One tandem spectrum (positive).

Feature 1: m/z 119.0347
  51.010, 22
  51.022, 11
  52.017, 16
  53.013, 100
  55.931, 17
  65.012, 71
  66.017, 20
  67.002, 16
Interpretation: Ion C5H3N4+, likely [M+H]+ of C5H2N4; structure open. Retention time: 0.4 min.
Peak assignments: 52.017 = C3H2N+ (C2HN3 lost); 53.013 = C2HN2+ (C3H2N2 lost); 65.012 = C3HN2+ (C2H2N2 lost)
Candidates for C5H2N4 [M+H]+, with the chance of each: 0.04 1H-imidazole-4,5-dicarbonitrile, N#Cc1nc[nH]c1C#N; 0.04 N#CCN=C(C#N)C#N (in silico); 0.03 N#CC(=N)C(=C=N)C#N (in silico); 0.89 something else

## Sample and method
Species: Antarctic bacteria
MS platform: Agilent QTOF
This injection: medium: IMA; treatment: lipopolysaccharide (LPS)
Title: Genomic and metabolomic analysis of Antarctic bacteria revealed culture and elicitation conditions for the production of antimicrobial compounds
Tags: Metabolome, Antarctic, Bacteria
